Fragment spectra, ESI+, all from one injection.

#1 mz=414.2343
+++ (above 30% of base peak): [103.038 [C4H7O3+] / 117.054 [C5H9O3+]]
++ (5-30%): [87.043 [C4H7O2+] / 89.059 [C4H9O2+] / 103.075 [C5H11O2+] / 118.057 / 133.085 [C6H13O3+] / 138.091 / 147.065 [C6H11O4+] / 156.077 / 161.080 [C7H13O4+] / 260.091 / 273.123 / 274.127 / 277.117 / 368.217]
+ (below 5%): [177.111 [C8H17O4+] / 272.139]
Result: Likely formula C17H32O10 ([M+NH4]+, ion C17H36NO10+). It comes off at 3.7 min.
Possible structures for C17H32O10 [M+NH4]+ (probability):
COC(=O)CCOCCOCCOCCOCCOCCOCC(=O)OC: 19%
COC(=O)CCOCCOCCOCCOCCOCCOCCC(=O)O: 9%
CCOC(=O)COCCOCCOCCOCCOCCOCC(=O)OC (in silico): 8%
something else: 64%

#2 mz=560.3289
+++ (above 30% of base peak): [89.059 [C4H9O2+] / 99.044 [C5H7O2+] / 133.085 [C6H13O3+] / 155.070 [C8H11O3+]]
++ (5-30%): [69.033 [C4H5O+] / 87.044 [C4H7O2+] / 107.070 [C4H11O3+] / 111.044 [C6H7O2+] / 125.059 [C7H9O2+] / 129.054 [C6H9O3+] / 131.070 [C6H11O3+] / 137.059 [C8H9O2+] / 151.096 [C6H15O4+] / 173.080 [C8H13O4+] / 177.112 [C8H17O4+] / 199.096 [C10H15O4+] / 261.132 [C12H21O6+] / 305.159 [C14H25O7+]]
Result: Likely formula C24H46O13 ([M+NH4]+, ion C24H50NO13+). It comes off at 3.8 min.

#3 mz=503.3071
+++ (above 30% of base peak): [89.059 [C4H9O2+] / 133.085 [C6H13O3+]]
++ (5-30%): [87.043 [C4H7O2+] / 107.070 [C4H11O3+] / 177.112 [C8H17O4+]]
+ (below 5%): [131.070 [C6H11O3+]]
Result: C22H46O12, seen as [M+H]+. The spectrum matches undecaethylene glycol, OCCOCCOCCOCCOCCOCCOCCOCCOCCOCCOCCO (MSI level 2). No standard was run, so an isomer is possible. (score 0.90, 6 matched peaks). It comes off at 3.8 min.

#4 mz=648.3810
+++ (above 30% of base peak): [87.043 [C4H7O2+] / 89.059 [C4H9O2+] / 133.085 [C6H13O3+] / 155.070 [C8H11O3+]]
++ (5-30%): [99.044 [C5H7O2+] / 107.070 [C4H11O3+] / 111.043 [C6H7O2+] / 125.059 [C7H9O2+] / 129.054 [C6H9O3+] / 131.070 [C6H11O3+] / 173.081 [C8H13O4+] / 177.112 [C8H17O4+] / 199.096 [C10H15O4+] / 243.122 [C12H19O5+] / 245.773 / 287.148 [C14H23O6+] / 331.175 / 490.112]
Result: Likely formula C28H54O15 ([M+NH4]+, ion C28H58NO15+). It comes off at 4.1 min.
Possible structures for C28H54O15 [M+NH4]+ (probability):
OCCOCCOCCOCCOCCOCCOC1COC2C(OCCOCCOCCOCCOCCO)COC12 (in silico): 14%
something else: 86%

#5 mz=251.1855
+++ (above 30% of base peak): [89.059 [C4H9O2+] / 133.085 [C6H13O3+]]
++ (5-30%): [101.096 [C6H13O+] / 107.070 [C4H11O3+] / 145.122 [C8H17O2+] / 151.096 [C6H15O4+] / 177.112 [C8H17O4+ loss of C4H10O] / 195.122 [C8H19O5+ loss of C4H8] / 251.184 [precursor]]
+ (below 5%): [57.069 [C4H9+] / 83.085 [C6H11+]]
Result: Neutral formula C12H26O5 ([M+H]+); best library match Tetraethyleneglycol monobutyl ether, SMILES C(COCCOCCO)OCCOCCCC. It comes off at 5.1 min.

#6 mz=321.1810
+++ (above 30% of base peak): [150.091 [C9H12NO+] / 164.070 [C9H10NO2+] / 168.101 [C9H14NO2+] / 178.086 [C10H12NO2+] / 196.096 [C10H14NO3+] / 275.175 [C16H23N2O2+ loss of CH2O2] / 303.169 [C17H23N2O3+ loss of H2O]]
++ (5-30%): [108.080 [C7H10N+] / 126.091 [C7H12NO+] / 138.091 [C8H12NO+] / 152.070 [C8H10NO2+] / 196.131 / 233.164 [C14H21N2O+ loss of C3H4O3] / 261.160 / 285.159 [C17H21N2O2+ loss of 2 H2O] / 293.185 [C16H25N2O3+ loss of CO] / 306.068 / 321.182 [precursor]]
Result: Ion formula C17H25N2O4+; adduct and structure open. It comes off at 5.2 min.

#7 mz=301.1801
+++ (above 30% of base peak): [121.064 [C8H9O+] / 173.096 [C12H13O+] / 265.158 [C19H21O+ loss of 2 H2O] / 283.169 [C19H23O2+ loss of H2O] / 301.184]
++ (5-30%): [97.064 [C6H9O+] / 135.080 [C9H11O+] / 147.080 [C10H11O+] / 149.096 [C10H13O+] / 161.096 [C11H13O+] / 163.111 [C11H15O+] / 175.111 [C12H15O+] / 187.111 [C13H15O+] / 201.127 [C14H17O+] / 238.216 / 256.226 / 257.153 [C17H21O2+ loss of C2H4O] / 283.274]
Result: Likely formula C19H24O3 ([M+H]+, ion C19H25O3+). Class: Steroids and steroid derivatives. It comes off at 5.6 min.
Possible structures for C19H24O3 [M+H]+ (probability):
CC12C=CC(=O)C=C1CCC1C2C(O)CC2(C)C(=O)CCC12: 14%
CC12C=CC(=O)CC1=CC(O)C1C2CCC2(C)C(=O)CCC12: 4%
CC12C=CC(=O)C=C1CCC1C2CC(O)C2(C)C(=O)CCC12: 3%
14-Hydroxyandrosta-1,4-diene-3,17-dione, CC12C=CC(=O)C=C1CCC1C2CCC2(C)C(=O)CCC12O: 3%
something else: 76%

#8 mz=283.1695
+++ (above 30% of base peak): [283.168 [precursor]]
++ (5-30%): [121.064 [C8H9O+] / 147.080 [C10H11O+] / 173.096 [C12H13O+] / 211.111 [C15H15O+ loss of C4H8O] / 265.158 [C19H21O+ loss of H2O]]
+ (below 5%): [97.064 [C6H9O+] / 123.080 [C8H11O+] / 159.080 [C11H11O+] / 161.096 [C11H13O+] / 162.104 [C11H14O+•] / 171.079 [C12H11O+] / 175.111 [C12H15O+] / 187.111 [C13H15O+ loss of C6H8O] / 201.127 [C14H17O+ loss of C5H6O] / 209.095 [C15H13O+ loss of C4H10O] / 223.111 [C16H15O+ loss of C3H8O] / 237.091]
Result: Ion formula C19H23O2+; adduct and structure open. Class: Steroids and steroid derivatives. It comes off at 5.6 min.

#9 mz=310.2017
+++ (above 30% of base peak): [85.028 [C4H5O2+] / 251.127 [C14H19O4+ loss of C3H9N] / 310.203 [precursor]]
++ (5-30%): [121.101 [C9H13+] / 144.101 [C7H14NO2+] / 149.096 [C10H13O+] / 157.049 [C7H9O4+] / 167.106 [C10H15O2+] / 212.118 [C15H16O+•]]
+ (below 5%): [60.081 / 93.069 [C7H9+] / 103.039 / 105.069 [C8H9+] / 107.086 / 131.085 [C10H11+] / 195.092]
Result: acylcarnitine; CAR 10:3; C17H27NO4; [M+H]+. Double-bond position and branching are not determined. It comes off at 5.6 min.

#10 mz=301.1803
+++ (above 30% of base peak): [121.064 [C8H9O+] / 265.158 [C19H21O+ loss of 2 H2O] / 283.169 [C19H23O2+ loss of H2O] / 301.179 [precursor]]
++ (5-30%): [97.064 [C6H9O+] / 135.080 [C9H11O+] / 147.080 [C10H11O+] / 149.096 [C10H13O+] / 157.101 [C12H13+] / 161.096 [C11H13O+] / 163.111 [C11H15O+] / 173.096 [C12H13O+] / 175.111 [C12H15O+] / 187.111 [C13H15O+] / 201.127 [C14H17O+] / 239.143 [C17H19O+ loss of C2H6O2] / 284.172]
+ (below 5%): [171.080 [C12H11O+]]
Result: Likely formula C19H24O3 ([M+H]+, ion C19H25O3+). It comes off at 5.7 min.
Possible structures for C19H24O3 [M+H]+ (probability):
CC12C=CC(=O)C=C1CCC1C2C(O)CC2(C)C(=O)CCC12: 15%
CC12C=CC(=O)CC1=CC(O)C1C2CCC2(C)C(=O)CCC12: 4%
CC12C=CC(=O)C=C1CCC1C2CC(O)C2(C)C(=O)CCC12: 3%
14-Hydroxyandrosta-1,4-diene-3,17-dione, CC12C=CC(=O)C=C1CCC1C2CCC2(C)C(=O)CCC12O: 3%
something else: 75%

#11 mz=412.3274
+++ (above 30% of base peak): [59.049 [C3H7O+] / 117.090 [C6H13O2+] / 175.132 [C9H19O3+] / 288.148]
++ (5-30%): [115.075 [C6H11O2+] / 117.054 [C5H9O3+] / 131.069 / 265.969]
Result: Likely formula C20H42O7 ([M+NH4]+, ion C20H46NO7+). It comes off at 5.8 min.
Possible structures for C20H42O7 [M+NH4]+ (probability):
CCOC(C)COC(C)COC(C)COC(C)COC(C)COC(C)CO: 24%
CCOCC(C)OCC(C)OCC(C)OCC(C)OCC(C)OCC(C)O: 20%
something else: 56%

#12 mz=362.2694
+++ (above 30% of base peak): [299.236 [C21H31O+ loss of CH5NO2] / 316.262 [C21H34NO+ loss of CH2O2] / 327.231 [C22H31O2+ loss of H2O + NH3] / 344.257 [C22H34NO2+ loss of H2O] / 362.269 [precursor]]
++ (5-30%): [115.075 [C6H11O2+] / 163.148 [C12H19+] / 253.195 / 271.241 [C20H31+ loss of C2H5NO3] / 281.226 [C21H29+ loss of CH7NO3] / 345.242 [C22H33O3+ loss of NH3]]
Result: Ion formula C22H36NO3+; adduct and structure open. It comes off at 5.9 min.

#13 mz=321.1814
+++ (above 30% of base peak): [150.055 [C8H8NO2+] / 272.128 [C16H18NO3+ loss of CH7NO] / 289.154 [C16H21N2O3+ loss of CH4O]]
++ (5-30%): [97.064 [C6H9O+] / 122.060 [C7H8NO+] / 138.091 [C8H12NO+] / 140.107 [C8H14NO+] / 152.070 [C8H10NO2+] / 164.070 [C9H10NO2+] / 230.117 [C14H16NO2+ loss of C3H9NO2] / 244.133 [C15H18NO2+ loss of C2H7NO2] / 273.131 / 290.157 / 304.154 [C17H22NO4+ loss of NH3] / 321.179 [precursor]]
+ (below 5%): [276.159]
Result: Likely formula C17H24N2O4 ([M+H]+, ion C17H25N2O4+). It comes off at 6.0 min.

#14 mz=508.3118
+++ (above 30% of base peak): [508.312 [precursor]]
++ (5-30%): [89.059 [C4H9O2+] / 121.064 [C8H9O+] / 133.085 [C6H13O3+] / 165.091 [C10H13O2+] / 216.101 [C13H14NO2+] / 314.228 / 383.158]
+ (below 5%): [209.119 [C15H15N+•] / 490.272]
Result: Ion formula C24H46NO10+; adduct and structure open. It comes off at 6.2 min.

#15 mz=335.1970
+++ (above 30% of base peak): [182.117 [C10H16NO2+]]
++ (5-30%): [84.080 [C5H10N+] / 108.080 [C7H10N+] / 126.090 [C7H12NO+] / 150.090 [C9H12NO+] / 178.086 [C10H12NO2+] / 210.111 [C11H16NO3+] / 261.159 [C15H21N2O2+ loss of C3H6O2] / 275.175 [C16H23N2O2+ loss of C2H4O2] / 303.171 / 307.200 [C17H27N2O3+ loss of CO] / 317.187]
+ (below 5%): [161.132 / 285.160 / 293.184 / 317.225]
Result: Likely formula C18H26N2O4 ([M+H]+, ion C18H27N2O4+). It comes off at 6.3 min.

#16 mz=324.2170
+++ (above 30% of base peak): [99.044 [C5H7O2+]]
++ (5-30%): [265.142 [C15H21O4+ loss of C3H9N] / 324.219 [precursor]]
+ (below 5%): [171.064 / 306.241]
Result: Ion formula C18H30NO4+; adduct and structure open. It comes off at 6.7 min.

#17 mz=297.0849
+++ (above 30% of base peak): [297.085 [precursor]]
++ (5-30%): [279.074 [C14H10F3N2O+ loss of H2O]]
+ (below 5%): [277.079]
Result: Best structure, with high confidence: Flunixin, Cc1c(Nc2ncccc2C(=O)O)cccc1C(F)(F)F (C14H11F3N2O2, [M+H]+). It comes off at 7.2 min.
Possible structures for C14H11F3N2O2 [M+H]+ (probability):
Flunixin, Cc1c(Nc2ncccc2C(=O)O)cccc1C(F)(F)F: 96%
something else: 4%

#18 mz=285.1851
+++ (above 30% of base peak): [121.064 [C8H9O+] / 285.184 [precursor]]
++ (5-30%): [133.101 [C10H13+] / 135.080 [C9H11O+] / 147.116 [C11H15+] / 151.111 [C10H15O+] / 267.174 [C19H23O+ loss of H2O]]
+ (below 5%): [147.080 [C10H11O+] / 159.116 [C12H15+] / 171.080 [C12H11O+] / 173.095 [C12H13O+] / 257.155 / 257.194]
Result: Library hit: Androsta-1,4-Dien-3,17-Dione; C19H24O2; [M+H]+; C12=CC(=O)C=CC1(C)C1CCC3(C)C(=O)CCC3C1CC2. It comes off at 7.3 min.

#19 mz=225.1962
+++ (above 30% of base peak): [225.196 [precursor]]
++ (5-30%): [100.112 [C6H14N+]]
+ (below 5%): [101.115 / 143.117 [C7H15N2O+ loss of C6H10]]
Result: Best structure, with high confidence: Dicyclohexylurea, O=C(NC1CCCCC1)NC1CCCCC1 (C13H24N2O, [M+H]+). It comes off at 7.5 min.
Possible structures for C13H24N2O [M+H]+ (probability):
Dicyclohexylurea, O=C(NC1CCCCC1)NC1CCCCC1: 97%
something else: 3%

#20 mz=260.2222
+++ (above 30% of base peak): [88.075 [C4H10NO+] / 199.169 [C12H23O2+ loss of C2H7NO] / 260.222 [precursor]]
++ (5-30%): [106.086 [C4H12NO2+] / 192.058 / 216.056 / 240.057 / 244.051 / 248.064]
+ (below 5%): [70.065 [C4H8N+]]
Result: Likely formula C14H29NO3 ([M+H]+, ion C14H30NO3+). Class: Fatty Acyls. It comes off at 7.6 min.
Possible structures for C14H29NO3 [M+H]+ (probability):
N,N-bis(2-hydroxyethyl)decanamide, CCCCCCCCCC(=O)N(CCO)CCO: 30%
2-(2-hydroxyethylamino)ethyl decanoate, CCCCCCCCCC(=O)OCCNCCO: 9%
something else: 61%

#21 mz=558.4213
+++ (above 30% of base peak): [59.049 [C3H7O+] / 117.090 [C6H13O2+] / 131.070 [C6H11O3+] / 175.132 [C9H19O3+]]
++ (5-30%): [73.065 [C4H9O+] / 99.080 [C6H11O+] / 115.075 [C6H11O2+] / 145.086 [C7H13O3+] / 233.173 [C12H25O4+]]
+ (below 5%): [60.893 / 101.096 [C6H13O+] / 143.882 / 147.154 / 227.101 / 258.850 / 360.696 / 402.730 / 521.652]
Result: Best structure, with high confidence: PPG (9), CC(O)COC(C)COC(C)COC(C)COC(C)COC(C)COC(C)COC(C)COC(C)CO (C27H56O10, [M+NH4]+). It comes off at 7.7 min.
Possible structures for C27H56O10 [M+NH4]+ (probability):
PPG (9), CC(O)COC(C)COC(C)COC(C)COC(C)COC(C)COC(C)COC(C)COC(C)CO: 91%
something else: 9%

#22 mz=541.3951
+++ (above 30% of base peak): [59.049 [C3H7O+] / 117.090 [C6H13O2+]]
++ (5-30%): [57.034 [C3H5O+] / 99.080 [C6H11O+] / 101.095 [C6H13O+] / 115.075 [C6H11O2+] / 117.054 [C5H9O3+] / 135.101 [C6H15O3+] / 147.044 [C9H7O2+] / 158.117 / 175.132 [C9H19O3+] / 231.138]
+ (below 5%): [195.848]
Result: Best structure, with high confidence: PPG (9), CC(O)COC(C)COC(C)COC(C)COC(C)COC(C)COC(C)COC(C)COC(C)CO (C27H56O10, [M+H]+). Class: Organooxygen compounds. It comes off at 7.7 min.
Possible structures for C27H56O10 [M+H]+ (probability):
PPG (9), CC(O)COC(C)COC(C)COC(C)COC(C)COC(C)COC(C)COC(C)COC(C)CO: 92%
something else: 8%

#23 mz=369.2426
+++ (above 30% of base peak): [115.075 [C6H11O2+] / 145.101 [C11H13+] / 159.117 [C12H15+] / 161.133 / 199.148 / 213.163 [C16H21+] / 241.196 / 323.236 [C23H31O+ loss of CH2O2] / 327.176 / 337.250 / 351.229 / 359.998]
++ (5-30%): [121.100 [C9H13+] / 209.133 [C16H17+] / 227.142 [C16H19O+] / 259.169 [C17H23O2+] / 275.200 [C18H27O2+ loss of C6H6O] / 320.729]
Result: Ion formula C24H33O3+; adduct and structure open. It comes off at 7.9 min.

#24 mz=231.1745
+++ (above 30% of base peak): [231.174 [precursor]]
++ (5-30%): [161.096 [C11H13O+ loss of C5H10]]
+ (below 5%): [133.101 [C10H13+ loss of C6H10O] / 147.116 [C11H15+ loss of C5H8O] / 157.101 [C12H13+ loss of C4H10O] / 162.099 / 171.116 [C13H15+ loss of C3H8O] / 173.132 / 175.111 [C12H15O+ loss of C4H8] / 185.132 [C14H17+ loss of C2H6O] / 187.147 / 189.127 [C13H17O+ loss of C3H6] / 190.135 / 203.142 [C14H19O+ loss of C2H4] / 213.127 / 213.163 [C16H21+ loss of H2O] / 220.030]
Result: Ion formula C16H23O+; adduct and structure open. It comes off at 8.0 min.

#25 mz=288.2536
+++ (above 30% of base peak): [88.075 [C4H10NO+] / 227.200 [C14H27O2+ loss of C2H7NO] / 288.253 [precursor]]
++ (5-30%): [106.086 [C4H12NO2+] / 228.204]
+ (below 5%): [70.065 [C4H8N+] / 89.078]
Result: [M+H]+ of C16H33NO3: Lauryl diethanolamide, CCCCCCCCCCCC(=O)N(CCO)CCO, or an isomer much like it. It comes off at 8.3 min.
Possible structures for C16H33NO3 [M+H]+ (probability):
Lauryl diethanolamide, CCCCCCCCCCCC(=O)N(CCO)CCO: 15%
something else: 85%

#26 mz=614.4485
+++ (above 30% of base peak): [59.049 [C3H7O+] / 115.075 [C6H11O2+] / 117.054 [C5H9O3+] / 117.091 [C6H13O2+]]
++ (5-30%): [58.056 / 73.064 [C4H9O+] / 97.064 [C6H9O+] / 119.073 / 131.069 [C6H11O3+] / 155.143 [C10H19O+] / 183.174 [C12H23O+] / 187.048 / 254.133 / 311.202 / 330.301 / 360.444 / 412.365]
+ (below 5%): [51.066]
Result: Likely formula C30H60O11 ([M+NH4]+, ion C30H64NO11+). It comes off at 8.5 min.

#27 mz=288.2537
+++ (above 30% of base peak): [88.075 [C4H10NO+] / 106.086 [C4H12NO2+] / 227.200 [C14H27O2+ loss of C2H7NO] / 288.253 [precursor]]
++ (5-30%): [107.089 / 228.204]
+ (below 5%): [70.065 [C4H8N+] / 89.078 / 270.242 [C16H32NO2+ loss of H2O]]
Result: Level 2: Lauryl diethanolamide | C16H33NO3 | [M+H]+ | CCCCCCCCCCCC(=O)N(CCO)CCO The spectrum does not place double bonds or branches. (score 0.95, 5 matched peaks). It comes off at 8.6 min.

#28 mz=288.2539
+++ (above 30% of base peak): [88.075 [C4H10NO+] / 106.086 [C4H12NO2+] / 227.200 [C14H27O2+ loss of C2H7NO]]
++ (5-30%): [288.253 [precursor]]
+ (below 5%): [70.065 [C4H8N+] / 107.089 / 228.204 / 270.242 [C16H32NO2+ loss of H2O]]
Result: [M+H]+, C16H33NO3, CCCCCCCCCCCC(=O)N(CCO)CCO, Lauryl diethanolamide [level 2] Chain, branch and double-bond positions are not determined. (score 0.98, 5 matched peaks). It comes off at 8.6 min.

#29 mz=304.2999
+++ (above 30% of base peak): [304.299 [precursor]]
++ (5-30%): [91.054 [C7H7+] / 212.237 [C14H30N+ loss of C7H8]]
+ (below 5%): [58.065 [C3H8N+] / 92.057 / 213.240]
Result: [M]+ of C21H38N: Benzododecinium, CCCCCCCCCCCC[N+](C)(C)Cc1ccccc1, or an isomer much like it. It comes off at 8.9 min.
Possible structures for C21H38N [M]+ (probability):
Benzododecinium, CCCCCCCCCCCC[N+](C)(C)Cc1ccccc1: 97%
something else: 3%

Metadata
Source given for the study: environmental samples
MS platform: LTQ Orbitrap Elite
Preparation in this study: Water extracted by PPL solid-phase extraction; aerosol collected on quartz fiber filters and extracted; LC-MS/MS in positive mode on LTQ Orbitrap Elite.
Run details: method: LC-MS/MS positive mode, LTQ Orbitrap Elite; extract: PPL solid-phase extraction; material: seawater or river water; site: Tijuana River; setting: river water (Tijuana River); latitude and longitude as deposited: 32.55 N, 117.08 W
Study: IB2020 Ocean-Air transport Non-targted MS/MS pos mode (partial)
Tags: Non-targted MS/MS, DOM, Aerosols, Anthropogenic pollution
